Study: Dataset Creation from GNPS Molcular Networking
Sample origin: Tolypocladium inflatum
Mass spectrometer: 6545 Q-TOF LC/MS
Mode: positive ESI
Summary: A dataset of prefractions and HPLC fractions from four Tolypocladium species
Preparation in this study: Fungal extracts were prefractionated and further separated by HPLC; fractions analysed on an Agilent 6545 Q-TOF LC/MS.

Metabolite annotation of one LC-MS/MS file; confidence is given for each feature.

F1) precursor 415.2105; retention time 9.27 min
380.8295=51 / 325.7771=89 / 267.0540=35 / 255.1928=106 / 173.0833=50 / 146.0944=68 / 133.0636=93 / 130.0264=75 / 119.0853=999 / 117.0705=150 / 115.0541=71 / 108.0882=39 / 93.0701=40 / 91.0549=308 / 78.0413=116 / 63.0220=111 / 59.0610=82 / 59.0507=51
Ion formula C24H31O6+; adduct and structure open.
Ranked candidates: Schizandrin, COc1cc2c(c(OC)c1OC)-c1c(cc(OC)c(OC)c1OC)CC(C)(O)C(C)C2 as [M+H-H2O]+ (11%); Dimethyldibenzylidene sorbitol, Cc1ccc(C2OC3COC(c4ccc(C)c(C)c4)OC3C(C(O)CO)O2)cc1C as [M+H]+ (9%); CCc1ccc(C2OC3COC(c4ccc(CC)cc4)OC3C(C(O)CO)O2)cc1 as [M+H]+ (7%); not listed (73%)
Peak formulas, by exact mass: 91.0549 = C7H7+; 93.0701 = C7H9+; 115.0541 = C9H7+; 117.0705 = C9H9+; 119.0853 = C9H11+

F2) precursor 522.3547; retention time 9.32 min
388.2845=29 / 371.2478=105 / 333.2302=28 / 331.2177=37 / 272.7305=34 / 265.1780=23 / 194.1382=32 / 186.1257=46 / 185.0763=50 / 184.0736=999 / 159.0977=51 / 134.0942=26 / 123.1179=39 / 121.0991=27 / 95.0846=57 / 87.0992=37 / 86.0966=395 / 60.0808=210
Ion formula C26H53NO7P+; adduct and structure open.
Peak formulas, by exact mass: 60.0808 = C3H10N+; 86.0966 = C5H12N+; 184.0736 = C5H15NO4P+

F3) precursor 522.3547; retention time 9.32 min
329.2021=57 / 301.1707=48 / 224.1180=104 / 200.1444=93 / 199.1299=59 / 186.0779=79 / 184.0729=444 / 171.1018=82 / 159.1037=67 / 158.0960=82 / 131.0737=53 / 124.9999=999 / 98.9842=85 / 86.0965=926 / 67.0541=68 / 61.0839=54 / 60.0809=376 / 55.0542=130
Ion formula C26H53NO7P+; adduct and structure open.
Peak formulas, by exact mass: 55.0542 = C4H7+; 60.0809 = C3H10N+; 67.0541 = C5H7+; 86.0965 = C5H12N+; 98.9842 = H4O4P+; 124.9999 = C2H6O4P+; 158.0960 = C11H12N+; 171.1018 = C9H15O3+; 184.0729 = C5H15NO4P+; 200.1444 = C14H18N+

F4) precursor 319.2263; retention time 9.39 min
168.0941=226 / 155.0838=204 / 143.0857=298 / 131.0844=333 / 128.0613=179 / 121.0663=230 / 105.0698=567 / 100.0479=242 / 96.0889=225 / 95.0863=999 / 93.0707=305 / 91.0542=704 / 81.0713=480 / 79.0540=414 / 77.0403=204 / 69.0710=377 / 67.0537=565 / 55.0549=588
Ion formula C20H31O3+; adduct and structure open.
Peak formulas, by exact mass: 55.0549 = C4H7+; 67.0537 = C5H7+; 69.0710 = C5H9+; 79.0540 = C6H7+; 91.0542 = C7H7+; 93.0707 = C7H9+; 95.0863 = C7H11+; 105.0698 = C8H9+; 143.0857 = C11H11+; 168.0941 = C13H12+•

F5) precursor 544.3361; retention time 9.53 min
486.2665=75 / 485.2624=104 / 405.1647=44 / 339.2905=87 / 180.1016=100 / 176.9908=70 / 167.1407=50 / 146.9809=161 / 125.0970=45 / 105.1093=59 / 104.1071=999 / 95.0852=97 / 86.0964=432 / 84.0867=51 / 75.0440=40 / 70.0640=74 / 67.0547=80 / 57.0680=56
Level 3: C26H52NO7P | [M+Na]+ | LPC 18:1 or isomer.
Peak formulas, by exact mass: 86.0964 = C5H12N+; 95.0852 = C7H11+; 104.1071 = C5H14NO+; 339.2905 = C21H39O3+

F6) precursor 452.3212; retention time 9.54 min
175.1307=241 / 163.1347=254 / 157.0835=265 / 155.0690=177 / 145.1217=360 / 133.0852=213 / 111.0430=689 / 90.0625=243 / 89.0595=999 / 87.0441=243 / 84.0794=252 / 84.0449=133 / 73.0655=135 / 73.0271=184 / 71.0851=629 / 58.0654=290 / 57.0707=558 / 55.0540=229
Ion formula C22H46NO8+; adduct and structure open.
Peak formulas, by exact mass: 55.0540 = C4H7+; 57.0707 = C4H9+; 71.0851 = C5H11+; 73.0655 = C4H9O+; 87.0441 = C4H7O2+; 89.0595 = C4H9O2+; 133.0852 = C6H13O3+; 145.1217 = C8H17O2+

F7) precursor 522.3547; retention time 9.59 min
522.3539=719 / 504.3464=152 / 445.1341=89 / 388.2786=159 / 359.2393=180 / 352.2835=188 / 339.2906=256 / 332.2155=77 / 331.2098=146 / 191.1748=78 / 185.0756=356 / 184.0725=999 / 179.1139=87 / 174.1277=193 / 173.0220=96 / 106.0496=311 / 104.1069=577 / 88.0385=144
Fragments are those of a lysophosphatidylcholine. Mass fits LPC 18:1, C26H52NO7P, as [M+H]+. The chain is known only by its carbons and double bonds.
Peak formulas, by exact mass: 88.0385 = C3H6NO2+; 104.1069 = C5H14NO+; 106.0496 = C3H8NO3+; 173.0220 = C3H10O6P+; 174.1277 = C12H16N+; 184.0725 = C9H12O4+•; 339.2906 = C21H39O3+; 504.3464 = C26H51NO6P+ (H2O lost); 522.3539 = precursor

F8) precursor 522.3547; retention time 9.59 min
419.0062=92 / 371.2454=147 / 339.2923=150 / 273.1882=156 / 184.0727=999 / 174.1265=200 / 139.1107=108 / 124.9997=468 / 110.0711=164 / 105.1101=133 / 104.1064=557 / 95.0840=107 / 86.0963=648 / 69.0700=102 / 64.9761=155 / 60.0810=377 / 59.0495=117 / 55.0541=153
[M+H]+ of LPC 18:1, C26H52NO7P (rule-based lipid annotation). The chain is known only by its carbons and double bonds.
Peak formulas, by exact mass: 55.0541 = C4H7+; 59.0495 = C3H7O+; 60.0810 = C3H10N+; 69.0700 = C5H9+; 86.0963 = C5H12N+; 104.1064 = C5H14NO+; 124.9997 = C2H6O4P+; 184.0727 = C9H12O4+•; 339.2923 = C24H37N+•

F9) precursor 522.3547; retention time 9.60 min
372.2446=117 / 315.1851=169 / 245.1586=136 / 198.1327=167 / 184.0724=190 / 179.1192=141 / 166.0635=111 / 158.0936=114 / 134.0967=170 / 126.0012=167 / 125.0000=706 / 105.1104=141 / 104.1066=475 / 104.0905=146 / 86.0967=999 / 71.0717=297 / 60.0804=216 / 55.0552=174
Ion formula C26H53NO7P+; adduct and structure open.
Peak formulas, by exact mass: 55.0552 = C4H7+; 60.0804 = C3H10N+; 86.0967 = C5H12N+; 104.1066 = C5H14NO+; 125.0000 = C2H6O4P+; 134.0967 = C9H12N+; 166.0635 = C5H13NO3P+

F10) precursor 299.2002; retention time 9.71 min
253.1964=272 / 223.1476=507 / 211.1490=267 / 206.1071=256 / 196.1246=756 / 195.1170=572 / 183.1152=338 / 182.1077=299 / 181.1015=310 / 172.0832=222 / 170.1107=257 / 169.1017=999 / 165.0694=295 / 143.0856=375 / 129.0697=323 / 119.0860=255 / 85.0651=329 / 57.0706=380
Ion formula C20H27O2+; adduct and structure open.
Peak formulas, by exact mass: 57.0706 = C4H9+; 85.0651 = C5H9O+; 119.0860 = C9H11+; 129.0697 = C10H9+; 143.0856 = C11H11+; 169.1017 = C13H13+; 181.1015 = C14H13+; 195.1170 = C15H15+; 196.1246 = C15H16+•; 211.1490 = C16H19+ (C4H8O2 lost); 223.1476 = C17H19+ (C3H8O2 lost); 253.1964 = C19H25+ (CH2O2 lost)

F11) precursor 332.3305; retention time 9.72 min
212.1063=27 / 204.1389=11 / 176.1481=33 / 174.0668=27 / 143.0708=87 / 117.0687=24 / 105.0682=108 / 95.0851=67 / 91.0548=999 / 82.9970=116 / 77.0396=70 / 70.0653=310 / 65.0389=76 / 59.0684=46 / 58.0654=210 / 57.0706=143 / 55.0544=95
Ion formula C23H42N+; adduct and structure open. Likely class: Benzene and substituted derivatives.
Peak formulas, by exact mass: 55.0544 = C4H7+; 57.0706 = C4H9+; 58.0654 = C3H8N+; 65.0389 = C5H5+; 70.0653 = C4H8N+; 77.0396 = C6H5+; 91.0548 = C7H7+; 95.0851 = C7H11+

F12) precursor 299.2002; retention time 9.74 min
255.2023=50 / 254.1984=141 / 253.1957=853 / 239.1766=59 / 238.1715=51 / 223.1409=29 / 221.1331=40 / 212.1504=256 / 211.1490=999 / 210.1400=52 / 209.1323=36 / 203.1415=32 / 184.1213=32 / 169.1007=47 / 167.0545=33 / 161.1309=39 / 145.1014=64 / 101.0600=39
Ion formula C20H27O2+; adduct and structure open.
Peak formulas, by exact mass: 145.1014 = C11H13+; 169.1007 = C13H13+; 211.1490 = C16H19+ (C4H8O2 lost); 253.1957 = C19H25+ (CH2O2 lost)

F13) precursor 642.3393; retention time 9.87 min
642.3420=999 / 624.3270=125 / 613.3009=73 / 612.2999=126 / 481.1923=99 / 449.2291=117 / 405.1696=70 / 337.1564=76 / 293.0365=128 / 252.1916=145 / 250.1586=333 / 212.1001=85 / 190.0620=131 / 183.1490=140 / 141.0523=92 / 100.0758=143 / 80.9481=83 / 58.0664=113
The ion is best explained as C32H45FN7O6+.
Peak formulas, by exact mass: 100.0758 = C5H10NO+; 183.1490 = C10H19N2O+; 250.1586 = C18H20N+; 252.1916 = C10H26N3O4+; 449.2291 = C24H29N6O3+; 481.1923 = C27H28FNO6+•; 613.3009 = C30H40FN7O6+•; 642.3420 = precursor

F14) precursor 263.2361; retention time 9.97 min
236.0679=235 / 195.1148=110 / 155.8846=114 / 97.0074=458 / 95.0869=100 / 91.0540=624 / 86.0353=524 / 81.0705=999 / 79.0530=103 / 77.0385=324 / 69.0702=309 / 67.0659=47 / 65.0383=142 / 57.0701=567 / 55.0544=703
Ion formula C18H31O+; adduct and structure open.
Peak formulas, by exact mass: 55.0544 = C4H7+; 57.0701 = C4H9+; 65.0383 = C5H5+; 69.0702 = C5H9+; 77.0385 = C6H5+; 81.0705 = C6H9+; 91.0540 = C7H7+

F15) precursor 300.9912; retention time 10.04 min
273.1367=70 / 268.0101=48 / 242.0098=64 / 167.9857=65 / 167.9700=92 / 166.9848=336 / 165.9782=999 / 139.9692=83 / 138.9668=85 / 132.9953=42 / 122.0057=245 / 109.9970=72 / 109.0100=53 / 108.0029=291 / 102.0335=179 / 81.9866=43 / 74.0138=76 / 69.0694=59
Ion C14H9N2S3+, likely [M+H]+ of C14H8N2S3; structure open. Likely class: Benzothiazoles.
Ranked candidates for C14H8N2S3 [M+H]+: 2-(1,3-benzothiazol-2-ylsulfanyl)-1,3-benzothiazole, c1ccc2sc(Sc3nc4ccccc4s3)nc2c1 (33%); 2-[(2-cyanophenyl)trisulfanyl]benzonitrile, N#Cc1ccccc1SSSc1ccccc1C#N (6%); not listed (61%)
Peak formulas, by exact mass: 102.0335 = C7H4N+; 108.0029 = C6H4S+•; 109.0100 = C6H5S+; 122.0057 = C6H4NS+; 165.9782 = C7H4NS2+; 242.0098 = C13H8NS2+ (CHNS lost)

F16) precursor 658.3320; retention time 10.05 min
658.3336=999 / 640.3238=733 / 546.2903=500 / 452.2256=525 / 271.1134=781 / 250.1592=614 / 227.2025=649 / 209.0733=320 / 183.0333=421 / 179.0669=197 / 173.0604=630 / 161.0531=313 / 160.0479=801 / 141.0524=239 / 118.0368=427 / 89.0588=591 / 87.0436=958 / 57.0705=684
Formula C33H42F3N7O4 ([M+H]+), rings plus double bonds: 15. No structure assigned.
Peak formulas, by exact mass: 57.0705 = C4H9+; 87.0436 = C4H7O2+; 179.0669 = C11H9F2+; 640.3238 = C33H41F3N7O3+ (H2O lost); 658.3336 = precursor

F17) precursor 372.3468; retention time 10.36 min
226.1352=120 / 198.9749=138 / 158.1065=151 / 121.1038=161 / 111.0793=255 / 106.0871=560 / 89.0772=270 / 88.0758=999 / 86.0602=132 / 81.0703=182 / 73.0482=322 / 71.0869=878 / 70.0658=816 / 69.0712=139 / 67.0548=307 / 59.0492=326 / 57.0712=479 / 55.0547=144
Ion formula C22H46NO3+; adduct and structure open. Likely class: Fatty Acyls.
Ranked candidates for C22H45NO3 [M+H]+: N,N-bis(2-hydroxyethyl)octadecanamide, CCCCCCCCCCCCCCCCCC(=O)N(CCO)CCO (13%); not listed (87%)
Peak formulas, by exact mass: 55.0547 = C4H7+; 59.0492 = C3H7O+; 67.0548 = C5H7+; 70.0658 = C4H8N+; 81.0703 = C6H9+; 86.0602 = C4H8NO+; 88.0758 = C4H10NO+; 106.0871 = C4H12NO2+

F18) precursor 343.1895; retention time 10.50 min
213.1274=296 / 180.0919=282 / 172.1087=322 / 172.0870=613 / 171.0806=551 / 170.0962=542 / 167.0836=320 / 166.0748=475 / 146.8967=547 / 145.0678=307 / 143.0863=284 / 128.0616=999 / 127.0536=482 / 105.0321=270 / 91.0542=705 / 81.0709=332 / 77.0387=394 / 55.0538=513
Ion formula C21H27O4+; adduct and structure open.
Peak formulas, by exact mass: 55.0538 = C4H7+; 77.0387 = C6H5+; 81.0709 = C6H9+; 91.0542 = C7H7+; 127.0536 = C10H7+; 128.0616 = C10H8+•; 143.0863 = C11H11+; 171.0806 = C12H11O+; 213.1274 = C15H17O+

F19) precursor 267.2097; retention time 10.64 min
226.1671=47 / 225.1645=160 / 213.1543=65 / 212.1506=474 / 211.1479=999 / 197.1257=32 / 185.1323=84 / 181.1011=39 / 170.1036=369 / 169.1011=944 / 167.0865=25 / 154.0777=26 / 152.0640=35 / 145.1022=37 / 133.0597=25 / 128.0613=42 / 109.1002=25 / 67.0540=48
Ion formula C20H27+; adduct and structure open.
Peak formulas, by exact mass: 67.0540 = C5H7+; 169.1011 = C13H13+ (C7H14 lost); 185.1323 = C14H17+ (C6H10 lost); 211.1479 = C16H19+ (C4H8 lost); 225.1645 = C17H21+ (C3H6 lost)

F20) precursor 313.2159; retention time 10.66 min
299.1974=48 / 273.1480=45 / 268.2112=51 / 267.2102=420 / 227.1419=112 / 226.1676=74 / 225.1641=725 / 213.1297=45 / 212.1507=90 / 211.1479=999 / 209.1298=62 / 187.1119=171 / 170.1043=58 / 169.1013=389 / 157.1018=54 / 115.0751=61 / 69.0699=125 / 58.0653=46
Best ion formula, uncertain: C21H29O2+.
Peak formulas, by exact mass: 69.0699 = C5H9+; 115.0751 = C6H11O2+; 157.1018 = C12H13+; 169.1013 = C13H13+; 187.1119 = C13H15O+; 211.1479 = C16H19+; 225.1641 = C17H21+ (C4H8O2 lost); 267.2102 = C20H27+ (CH2O2 lost)

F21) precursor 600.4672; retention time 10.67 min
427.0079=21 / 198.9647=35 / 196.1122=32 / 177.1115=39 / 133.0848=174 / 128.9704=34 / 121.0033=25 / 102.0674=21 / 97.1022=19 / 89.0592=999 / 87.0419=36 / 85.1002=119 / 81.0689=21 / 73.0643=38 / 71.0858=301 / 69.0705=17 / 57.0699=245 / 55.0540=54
Formula C30H62O10, ion [M+NH4]+. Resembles Polidocanol (OCCOCCOCCOCCOCCOCCOCCOCCOCCOCCCCCCCCCCCC) but not peak for peak; possibly an isomer. Chain, branch and double-bond positions are not determined. Compound class: Organic oxygen compounds > Organooxygen compounds.
Peak formulas, by exact mass: 57.0699 = C4H9+; 71.0858 = C5H11+; 73.0643 = C4H9O+; 89.0592 = C4H9O2+; 177.1115 = C8H17O4+

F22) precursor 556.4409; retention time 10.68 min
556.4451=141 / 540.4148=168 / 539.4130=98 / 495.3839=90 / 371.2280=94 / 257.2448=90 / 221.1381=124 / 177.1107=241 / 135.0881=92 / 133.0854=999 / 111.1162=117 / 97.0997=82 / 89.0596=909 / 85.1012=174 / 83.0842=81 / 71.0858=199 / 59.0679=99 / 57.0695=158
Ion C28H62NO9+, likely [M+NH4]+ of C28H58O9; structure open. Likely class: Organooxygen compounds.
Ranked candidates for C28H58O9 [M+NH4]+: Octaethylene glycol monododecyl ether, CCCCCCCCCCCCOCCOCCOCCOCCOCCOCCOCCOCCO (50%); not listed (50%)
Peak formulas, by exact mass: 57.0695 = C4H9+; 71.0858 = C5H11+; 85.1012 = C6H13+; 89.0596 = C4H9O2+; 111.1162 = C8H15+; 133.0854 = C6H13O3+; 221.1381 = C10H21O5+; 371.2280 = C16H35O9+; 556.4451 = precursor

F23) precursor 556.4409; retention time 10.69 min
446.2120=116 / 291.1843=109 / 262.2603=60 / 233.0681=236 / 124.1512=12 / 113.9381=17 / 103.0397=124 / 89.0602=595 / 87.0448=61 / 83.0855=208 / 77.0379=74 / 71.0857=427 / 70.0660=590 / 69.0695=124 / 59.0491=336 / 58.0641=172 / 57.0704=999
Ion formula C28H62NO9+; adduct and structure open. Likely class: Organooxygen compounds.
Peak formulas, by exact mass: 57.0704 = C4H9+; 59.0491 = C3H7O+; 69.0695 = C5H9+; 71.0857 = C5H11+; 77.0379 = C6H5+; 83.0855 = C6H11+; 87.0448 = C4H7O2+; 89.0602 = C4H9O2+; 103.0397 = C4H7O3+

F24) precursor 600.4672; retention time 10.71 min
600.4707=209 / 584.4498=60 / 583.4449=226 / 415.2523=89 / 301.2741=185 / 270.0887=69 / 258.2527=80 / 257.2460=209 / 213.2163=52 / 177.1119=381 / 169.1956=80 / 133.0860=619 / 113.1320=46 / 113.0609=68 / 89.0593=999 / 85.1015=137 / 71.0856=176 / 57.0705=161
C30H62O10, [M+NH4]+: Polidocanol or an isomer (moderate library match). CCCCCCCCCCCCOCCOCCOCCOCCOCCOCCOCCOCCOCCO Branching and double-bond position are not determined by this spectrum.
Peak formulas, by exact mass: 57.0705 = C4H9+; 71.0856 = C5H11+; 85.1015 = C6H13+; 89.0593 = C4H9O2+; 133.0860 = C6H13O3+; 177.1119 = C8H17O4+; 301.2741 = C18H37O3+; 600.4707 = precursor

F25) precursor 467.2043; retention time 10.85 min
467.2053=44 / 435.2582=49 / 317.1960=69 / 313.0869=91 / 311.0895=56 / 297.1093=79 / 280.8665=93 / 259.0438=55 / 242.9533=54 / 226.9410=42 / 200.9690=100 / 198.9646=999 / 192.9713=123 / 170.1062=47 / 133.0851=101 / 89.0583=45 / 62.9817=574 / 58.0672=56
Unassigned.

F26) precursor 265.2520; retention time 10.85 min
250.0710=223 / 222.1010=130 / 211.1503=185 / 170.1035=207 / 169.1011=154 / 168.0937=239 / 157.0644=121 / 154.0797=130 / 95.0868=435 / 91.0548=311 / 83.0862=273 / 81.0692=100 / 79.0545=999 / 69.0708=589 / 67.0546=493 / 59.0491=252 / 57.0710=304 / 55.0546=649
Ion formula C18H33O+; adduct and structure open.
Ranked candidates for C18H32O [M+H]+: 4-methyl-7,11-heptadecadienal, CCCCCC=CCCC=CCCC(C)CCC=O (4%); octadeca-11,13-dienal, CCCCC=CC=CCCCCCCCCCC=O (3%); not listed (93%)
Peak formulas, by exact mass: 55.0546 = C4H7+; 59.0491 = C3H7O+; 67.0546 = C5H7+; 69.0708 = C5H9+; 79.0545 = C6H7+; 81.0692 = C6H9+; 83.0862 = C6H11+; 91.0548 = C7H7+

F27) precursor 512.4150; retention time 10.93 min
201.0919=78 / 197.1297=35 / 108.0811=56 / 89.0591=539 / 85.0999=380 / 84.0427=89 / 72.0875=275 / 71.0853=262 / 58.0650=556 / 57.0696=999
Ion formula C26H58NO8+; adduct and structure open.
Peak formulas, by exact mass: 57.0696 = C4H9+; 71.0853 = C5H11+; 89.0591 = C4H9O2+

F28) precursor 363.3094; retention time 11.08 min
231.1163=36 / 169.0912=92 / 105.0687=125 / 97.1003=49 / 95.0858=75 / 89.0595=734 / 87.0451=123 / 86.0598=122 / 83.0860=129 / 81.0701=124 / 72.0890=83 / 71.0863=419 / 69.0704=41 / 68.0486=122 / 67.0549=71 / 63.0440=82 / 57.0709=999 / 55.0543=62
Ion C20H43O5+, likely [M+H]+ of C20H42O5; structure open. Likely class: Organooxygen compounds.
Ranked candidates for C20H42O5 [M+H]+: 3,6,9,12-Tetraoxatetracosan-1-ol, CCCCCCCCCCCCOCCOCCOCCOCCO (12%); not listed (88%)
Peak formulas, by exact mass: 55.0543 = C4H7+; 57.0709 = C4H9+; 63.0440 = C2H7O2+; 67.0549 = C5H7+; 69.0704 = C5H9+; 71.0863 = C5H11+; 81.0701 = C6H9+; 83.0860 = C6H11+; 87.0451 = C4H7O2+; 95.0858 = C7H11+

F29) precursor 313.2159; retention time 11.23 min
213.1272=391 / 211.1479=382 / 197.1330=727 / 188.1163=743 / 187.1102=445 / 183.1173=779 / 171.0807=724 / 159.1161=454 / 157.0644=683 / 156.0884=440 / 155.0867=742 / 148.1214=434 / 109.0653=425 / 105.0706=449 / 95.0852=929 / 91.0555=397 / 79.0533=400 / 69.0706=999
Ion formula C21H29O2+; adduct and structure open.
Peak formulas, by exact mass: 69.0706 = C5H9+; 95.0852 = C7H11+; 105.0706 = C8H9+; 109.0653 = C7H9O+; 155.0867 = C12H11+; 157.0644 = C11H9O+; 171.0807 = C12H11O+; 183.1173 = C14H15+; 197.1330 = C15H17+; 211.1479 = C16H19+; 213.1272 = C15H17O+
